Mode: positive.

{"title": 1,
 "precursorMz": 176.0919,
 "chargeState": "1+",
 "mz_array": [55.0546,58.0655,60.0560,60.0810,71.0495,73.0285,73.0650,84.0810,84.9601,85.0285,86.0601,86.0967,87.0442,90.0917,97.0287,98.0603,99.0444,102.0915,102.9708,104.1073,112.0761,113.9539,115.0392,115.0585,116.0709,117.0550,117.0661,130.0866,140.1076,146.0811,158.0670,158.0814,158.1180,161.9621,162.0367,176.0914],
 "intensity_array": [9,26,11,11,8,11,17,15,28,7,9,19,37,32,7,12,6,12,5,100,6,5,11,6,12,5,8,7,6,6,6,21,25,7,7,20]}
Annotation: Ion formula probably C7H14NO4+. (p = 0.81). It comes off at 197 s.

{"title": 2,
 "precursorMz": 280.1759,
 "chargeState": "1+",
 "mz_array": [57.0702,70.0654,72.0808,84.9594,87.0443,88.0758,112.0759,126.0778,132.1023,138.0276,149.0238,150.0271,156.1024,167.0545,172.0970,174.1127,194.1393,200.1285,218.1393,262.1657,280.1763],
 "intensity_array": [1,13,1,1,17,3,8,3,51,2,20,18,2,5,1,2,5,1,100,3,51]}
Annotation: Formula only (level 4): ion C12H26NO6+; adduct uncertain. It comes off at 229 s.

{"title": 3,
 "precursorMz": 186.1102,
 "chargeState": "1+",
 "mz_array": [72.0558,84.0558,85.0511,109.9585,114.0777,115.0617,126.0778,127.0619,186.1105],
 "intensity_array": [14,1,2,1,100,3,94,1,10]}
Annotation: Composition C5H12N7O+; not identified further. This ion alone may not settle the call. (p = 0.96). It comes off at 230 s.

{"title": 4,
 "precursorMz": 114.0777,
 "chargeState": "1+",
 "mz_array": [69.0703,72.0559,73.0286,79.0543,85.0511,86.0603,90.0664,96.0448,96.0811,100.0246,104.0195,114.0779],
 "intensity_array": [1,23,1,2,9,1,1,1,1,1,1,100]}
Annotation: C3H8N5+; most likely C3H7N5 as [M+H]+. No structure assigned. (p = 0.96). It comes off at 238 s.
Possible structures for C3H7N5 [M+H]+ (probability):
  1,4-dihydro-1,3,5-triazine-2,6-diamine, NC1=NCN=C(N)N1, p=25%
  other, p=75%

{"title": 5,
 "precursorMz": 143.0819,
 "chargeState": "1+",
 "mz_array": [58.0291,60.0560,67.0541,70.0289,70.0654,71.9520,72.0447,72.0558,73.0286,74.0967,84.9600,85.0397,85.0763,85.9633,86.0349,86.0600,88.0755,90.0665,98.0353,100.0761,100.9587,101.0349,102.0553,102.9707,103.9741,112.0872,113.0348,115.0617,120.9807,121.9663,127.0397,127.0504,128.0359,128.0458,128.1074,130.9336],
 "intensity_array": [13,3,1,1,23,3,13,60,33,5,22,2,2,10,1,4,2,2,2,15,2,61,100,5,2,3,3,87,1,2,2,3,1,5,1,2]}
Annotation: Composition C6H11N2O2+; not identified further. (p = 0.98). It comes off at 240 s.

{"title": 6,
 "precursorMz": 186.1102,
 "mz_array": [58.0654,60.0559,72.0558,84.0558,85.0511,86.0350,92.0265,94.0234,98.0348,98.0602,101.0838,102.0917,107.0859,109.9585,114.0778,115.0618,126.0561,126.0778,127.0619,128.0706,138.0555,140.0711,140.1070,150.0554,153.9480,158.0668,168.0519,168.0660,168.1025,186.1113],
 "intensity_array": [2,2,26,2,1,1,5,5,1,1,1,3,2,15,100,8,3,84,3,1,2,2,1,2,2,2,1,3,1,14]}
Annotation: Unassigned. It comes off at 260 s.

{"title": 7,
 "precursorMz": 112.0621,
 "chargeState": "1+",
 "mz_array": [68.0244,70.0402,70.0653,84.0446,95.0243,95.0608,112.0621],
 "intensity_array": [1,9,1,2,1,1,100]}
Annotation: C3H6N5+; most likely C3H5N5 as [M+H]+. No structure assigned. (p = 0.92). It comes off at 273 s.
Possible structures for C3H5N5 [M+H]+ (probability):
  1,3,5-Triazine-2,4-diamine, Nc1ncnc(N)n1, p=29%
  1H-1,2,4-Triazole-1-carboximidamide, N=C(N)n1cncn1, p=6%
  2-iminoimidazole-4,5-diamine, N=C1N=C(N)C(N)=N1, p=3%
  4-iminopyrazole-3,5-diamine, N=C1C(N)=NN=C1N, p=3%
  other, p=59%

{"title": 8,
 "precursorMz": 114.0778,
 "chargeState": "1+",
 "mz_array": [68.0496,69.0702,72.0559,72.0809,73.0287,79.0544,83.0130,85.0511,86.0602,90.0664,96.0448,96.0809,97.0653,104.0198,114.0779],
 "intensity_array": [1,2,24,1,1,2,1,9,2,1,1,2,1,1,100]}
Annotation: C3H8N5+; most likely C3H7N5 as [M+H]+. No structure assigned. (p = 0.98). It comes off at 278 s.
Possible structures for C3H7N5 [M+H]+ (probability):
  1,4-dihydro-1,3,5-triazine-2,6-diamine, NC1=NCN=C(N)N1, p=13%
  other, p=87%

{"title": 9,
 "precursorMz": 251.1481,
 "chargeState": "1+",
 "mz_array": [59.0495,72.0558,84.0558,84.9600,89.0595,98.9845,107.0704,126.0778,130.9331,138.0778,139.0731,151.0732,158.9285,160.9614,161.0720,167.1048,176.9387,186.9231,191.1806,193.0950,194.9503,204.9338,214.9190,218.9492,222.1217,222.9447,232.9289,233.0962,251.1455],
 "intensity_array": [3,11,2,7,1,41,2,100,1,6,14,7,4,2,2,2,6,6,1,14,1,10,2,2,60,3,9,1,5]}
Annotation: Composition C8H15N10+; not identified further. This ion alone may not settle the call. (p = 0.92). It comes off at 280 s.

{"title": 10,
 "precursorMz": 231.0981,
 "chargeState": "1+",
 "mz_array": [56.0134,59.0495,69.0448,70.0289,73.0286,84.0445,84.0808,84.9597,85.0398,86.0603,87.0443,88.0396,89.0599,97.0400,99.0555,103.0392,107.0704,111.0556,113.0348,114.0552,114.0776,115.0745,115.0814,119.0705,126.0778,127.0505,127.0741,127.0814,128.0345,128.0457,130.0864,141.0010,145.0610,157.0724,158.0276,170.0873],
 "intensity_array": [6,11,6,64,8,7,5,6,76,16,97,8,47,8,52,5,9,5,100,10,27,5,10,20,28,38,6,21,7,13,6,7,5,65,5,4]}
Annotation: Composition C9H15N2O5+; not identified further. (p = 0.97). It comes off at 282 s.

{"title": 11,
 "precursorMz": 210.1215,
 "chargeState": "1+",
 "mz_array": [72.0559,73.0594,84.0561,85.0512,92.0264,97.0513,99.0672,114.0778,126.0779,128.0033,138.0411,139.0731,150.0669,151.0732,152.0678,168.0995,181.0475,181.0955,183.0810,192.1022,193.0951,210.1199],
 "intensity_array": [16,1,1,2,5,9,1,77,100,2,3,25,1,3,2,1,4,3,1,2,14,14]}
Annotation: Composition C6H12N9+; not identified further. (p = 0.96). It comes off at 296 s.

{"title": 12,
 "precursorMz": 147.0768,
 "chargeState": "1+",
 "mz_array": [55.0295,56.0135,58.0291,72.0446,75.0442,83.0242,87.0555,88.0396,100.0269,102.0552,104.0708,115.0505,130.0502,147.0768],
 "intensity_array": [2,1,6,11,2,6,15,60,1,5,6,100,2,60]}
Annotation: C5H11N2O3+; most likely C5H10N2O3 as [M+H]+. No structure assigned. (p = 0.99). It comes off at 332 s.
Possible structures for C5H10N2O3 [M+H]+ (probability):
  4,5-dimethoxyimidazolidin-2-one, COC1NC(=O)NC1OC, p=34%
  other, p=66%

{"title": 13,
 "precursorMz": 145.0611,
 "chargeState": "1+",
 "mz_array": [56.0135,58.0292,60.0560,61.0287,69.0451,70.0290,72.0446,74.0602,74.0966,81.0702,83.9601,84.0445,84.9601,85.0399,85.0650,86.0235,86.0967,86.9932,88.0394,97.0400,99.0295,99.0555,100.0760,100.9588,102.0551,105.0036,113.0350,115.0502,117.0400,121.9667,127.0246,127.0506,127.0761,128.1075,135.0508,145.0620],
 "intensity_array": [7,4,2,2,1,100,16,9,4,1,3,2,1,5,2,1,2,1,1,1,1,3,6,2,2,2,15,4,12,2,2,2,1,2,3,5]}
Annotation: C5H9N2O3+; most likely C5H8N2O3 as [M+H]+. No structure assigned. (p = 0.86). It comes off at 332 s.

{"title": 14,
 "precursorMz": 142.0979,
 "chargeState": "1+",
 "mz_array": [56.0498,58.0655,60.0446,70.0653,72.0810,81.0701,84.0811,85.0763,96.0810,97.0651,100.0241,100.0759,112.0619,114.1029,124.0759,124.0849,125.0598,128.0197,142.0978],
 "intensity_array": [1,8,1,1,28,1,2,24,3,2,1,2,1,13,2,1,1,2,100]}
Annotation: Composition C6H12N3O+; not identified further. Possibly formed in the source. (p = 1.00). It comes off at 341 s.

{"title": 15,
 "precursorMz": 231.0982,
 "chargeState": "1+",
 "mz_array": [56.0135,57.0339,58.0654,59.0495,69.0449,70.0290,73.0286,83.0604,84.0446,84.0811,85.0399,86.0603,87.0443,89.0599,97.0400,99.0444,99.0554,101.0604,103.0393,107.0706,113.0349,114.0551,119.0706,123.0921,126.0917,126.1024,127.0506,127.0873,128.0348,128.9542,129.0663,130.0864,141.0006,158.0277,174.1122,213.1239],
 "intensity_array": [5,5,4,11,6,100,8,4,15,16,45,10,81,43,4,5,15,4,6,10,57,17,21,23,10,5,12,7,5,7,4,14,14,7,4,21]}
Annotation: Composition C9H15N2O5+; not identified further. (p = 0.97). It comes off at 352 s.

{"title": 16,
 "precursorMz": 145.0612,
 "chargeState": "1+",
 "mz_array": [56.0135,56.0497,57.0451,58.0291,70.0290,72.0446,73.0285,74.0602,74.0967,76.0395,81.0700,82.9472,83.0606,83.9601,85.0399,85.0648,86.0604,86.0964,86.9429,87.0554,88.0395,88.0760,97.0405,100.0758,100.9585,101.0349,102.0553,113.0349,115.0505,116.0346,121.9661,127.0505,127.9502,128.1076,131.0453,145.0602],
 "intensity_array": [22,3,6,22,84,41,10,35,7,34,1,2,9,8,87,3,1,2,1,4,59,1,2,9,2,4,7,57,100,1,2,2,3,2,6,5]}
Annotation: C5H9N2O3+; most likely C5H8N2O3 as [M+H]+. No structure assigned. (p = 0.81). It comes off at 371 s.

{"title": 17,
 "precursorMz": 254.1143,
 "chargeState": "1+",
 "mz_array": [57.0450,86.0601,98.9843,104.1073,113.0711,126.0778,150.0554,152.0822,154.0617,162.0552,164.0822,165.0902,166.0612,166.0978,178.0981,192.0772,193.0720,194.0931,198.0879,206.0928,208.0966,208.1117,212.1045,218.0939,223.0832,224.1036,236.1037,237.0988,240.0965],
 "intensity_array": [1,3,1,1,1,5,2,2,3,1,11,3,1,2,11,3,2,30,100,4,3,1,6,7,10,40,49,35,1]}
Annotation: Composition C11H16N3O4+; not identified further. (p = 0.94). It comes off at 373 s.

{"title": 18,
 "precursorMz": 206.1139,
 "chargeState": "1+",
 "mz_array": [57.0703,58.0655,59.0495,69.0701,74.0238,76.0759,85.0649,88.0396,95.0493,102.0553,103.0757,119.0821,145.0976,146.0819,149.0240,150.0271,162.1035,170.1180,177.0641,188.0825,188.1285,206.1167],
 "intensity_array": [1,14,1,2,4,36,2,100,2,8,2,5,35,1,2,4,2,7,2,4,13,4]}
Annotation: Composition C7H16N3O4+; not identified further. Class: Carboxylic acids and derivatives. (p = 1.00). It comes off at 378 s.

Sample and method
Acquired on: Q Exactive
Preparation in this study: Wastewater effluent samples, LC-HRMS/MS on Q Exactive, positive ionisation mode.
Material: wastewater effluent
Method: positive mode LC-MS/MS Q Exactive
Dataset: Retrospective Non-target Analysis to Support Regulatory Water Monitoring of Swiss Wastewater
